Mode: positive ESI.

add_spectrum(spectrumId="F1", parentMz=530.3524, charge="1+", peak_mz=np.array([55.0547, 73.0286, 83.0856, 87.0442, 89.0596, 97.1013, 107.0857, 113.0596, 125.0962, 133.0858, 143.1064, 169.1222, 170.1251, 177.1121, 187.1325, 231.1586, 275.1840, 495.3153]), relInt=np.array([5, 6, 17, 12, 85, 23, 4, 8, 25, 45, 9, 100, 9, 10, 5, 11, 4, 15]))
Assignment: Ion C24H52NO11+, likely [M+NH4]+ of C24H48O11; structure open. RT = 232 s.
Peak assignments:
55.0547: C4H7+
73.0286: C3H5O2+
83.0856: C6H11+
87.0442: C4H7O2+
89.0596: C4H9O2+
97.1013: C7H13+
113.0596: C6H9O2+
125.0962: C8H13O+
133.0858: C6H13O3+
143.1064: C8H15O2+
169.1222: C10H17O2+
177.1121: C8H17O4+
187.1325: C10H19O3+
231.1586: C12H23O4+
495.3153: C24H47O10+ (loss of H2O + NH3)

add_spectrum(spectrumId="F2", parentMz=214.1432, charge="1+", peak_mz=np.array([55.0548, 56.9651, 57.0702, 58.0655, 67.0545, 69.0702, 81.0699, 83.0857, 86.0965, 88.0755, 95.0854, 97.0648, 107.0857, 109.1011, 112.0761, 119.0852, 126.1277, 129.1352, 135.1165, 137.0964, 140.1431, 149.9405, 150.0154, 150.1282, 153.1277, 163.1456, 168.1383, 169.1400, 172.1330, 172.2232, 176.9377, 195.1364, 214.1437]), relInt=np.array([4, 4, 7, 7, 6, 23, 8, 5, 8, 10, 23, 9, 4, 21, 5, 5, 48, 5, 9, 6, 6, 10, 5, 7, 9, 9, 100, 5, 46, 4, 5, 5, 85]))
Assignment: Ion C11H20NO3+, likely [M+H]+ of C11H19NO3; structure open. Class: Carboxylic acids and derivatives. RT = 233 s.
Peak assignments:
57.0702: C4H9+
58.0655: C3H8N+
67.0545: C5H7+
69.0702: C5H9+
81.0699: C6H9+
83.0857: C6H11+
86.0965: C5H12N+
88.0755: C4H10NO+
95.0854: C7H11+
97.0648: C6H9O+
107.0857: C8H11+
109.1011: C8H13+
112.0761: C6H10NO+
119.0852: C9H11+ (loss of C2H9NO3)
126.1277: C8H16N+ (loss of C3H4O3)
135.1165: C10H15+ (loss of CH5NO3)
137.0964: C9H13O+ (loss of C2H7NO2)
140.1431: C9H18N+ (loss of C2H2O3)
150.1282: C10H16N+ (loss of CH2O2 + H2O)
153.1277: C10H17O+ (loss of CH3NO2)
168.1383: C10H18NO+ (loss of CH2O2)
172.1330: C9H18NO2+ (loss of C2H2O)
214.1437: C11H20NO3+ precursor

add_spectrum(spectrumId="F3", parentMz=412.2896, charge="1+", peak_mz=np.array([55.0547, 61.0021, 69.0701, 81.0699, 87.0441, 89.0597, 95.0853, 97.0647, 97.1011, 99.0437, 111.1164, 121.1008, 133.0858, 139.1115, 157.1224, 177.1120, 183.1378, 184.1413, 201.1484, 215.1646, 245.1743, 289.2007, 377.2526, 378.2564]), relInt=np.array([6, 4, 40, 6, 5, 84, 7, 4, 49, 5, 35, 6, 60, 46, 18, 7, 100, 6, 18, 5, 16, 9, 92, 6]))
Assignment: Ion C19H42NO8+, likely [M+NH4]+ of C19H38O8; structure open. RT = 234 s.
Peak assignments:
55.0547: C4H7+
69.0701: C5H9+
81.0699: C6H9+
87.0441: C4H7O2+
89.0597: C4H9O2+
95.0853: C7H11+
97.0647: C6H9O+
97.1011: C7H13+
99.0437: C5H7O2+
111.1164: C8H15+
121.1008: C9H13+
133.0858: C6H13O3+
139.1115: C9H15O+
157.1224: C9H17O2+
177.1120: C8H17O4+
183.1378: C11H19O2+
201.1484: C11H21O3+
215.1646: C12H23O3+
377.2526: C19H37O7+ (loss of H2O + NH3)

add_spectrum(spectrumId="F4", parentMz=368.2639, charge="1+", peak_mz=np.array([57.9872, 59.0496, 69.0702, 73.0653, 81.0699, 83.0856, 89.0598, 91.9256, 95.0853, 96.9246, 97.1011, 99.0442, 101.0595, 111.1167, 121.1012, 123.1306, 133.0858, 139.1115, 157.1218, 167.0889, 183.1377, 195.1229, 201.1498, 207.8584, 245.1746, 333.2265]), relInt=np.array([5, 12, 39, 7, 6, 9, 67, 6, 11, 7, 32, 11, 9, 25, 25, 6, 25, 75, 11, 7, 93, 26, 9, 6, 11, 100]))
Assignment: Ion C17H38NO7+, likely [M+NH4]+ of C17H34O7; structure open. RT = 234 s.
Peak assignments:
59.0496: C3H7O+
69.0702: C5H9+
73.0653: C4H9O+
81.0699: C6H9+
83.0856: C6H11+
89.0598: C4H9O2+
95.0853: C7H11+
97.1011: C7H13+
99.0442: C5H7O2+
101.0595: C5H9O2+
111.1167: C8H15+
121.1012: C9H13+
133.0858: C6H13O3+
139.1115: C9H15O+
157.1218: C9H17O2+
183.1377: C11H19O2+
195.1229: C8H19O5+
333.2265: C17H33O6+ (loss of H2O + NH3)

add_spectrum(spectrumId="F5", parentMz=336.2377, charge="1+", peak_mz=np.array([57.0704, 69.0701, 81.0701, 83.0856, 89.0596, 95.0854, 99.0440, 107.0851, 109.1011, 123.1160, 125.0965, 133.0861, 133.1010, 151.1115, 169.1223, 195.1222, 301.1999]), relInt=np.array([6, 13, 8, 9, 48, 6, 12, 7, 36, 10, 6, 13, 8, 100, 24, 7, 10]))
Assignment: Ion formula probably C16H34NO6+. RT = 238 s.
Peak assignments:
57.0704: C4H9+
69.0701: C5H9+
81.0701: C6H9+
83.0856: C6H11+
89.0596: C4H9O2+
95.0854: C7H11+
99.0440: C5H7O2+
107.0851: C8H11+
109.1011: C8H13+
123.1160: C9H15+
125.0965: C8H13O+
133.0861: C6H13O3+
133.1010: C10H13+
151.1115: C10H15O+
169.1223: C10H17O2+
195.1222: C8H19O5+
301.1999: C16H29O5+ (loss of H2O + NH3)

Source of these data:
Species: Homo sapiens
MS platform: Q Exactive
Preparation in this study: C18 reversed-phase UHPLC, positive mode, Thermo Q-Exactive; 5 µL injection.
Sample: time: 19:00; method: C18 reversed-phase, positive mode, Q Exactive
Title: SEED - - part 1 Jan 2018
MassIVE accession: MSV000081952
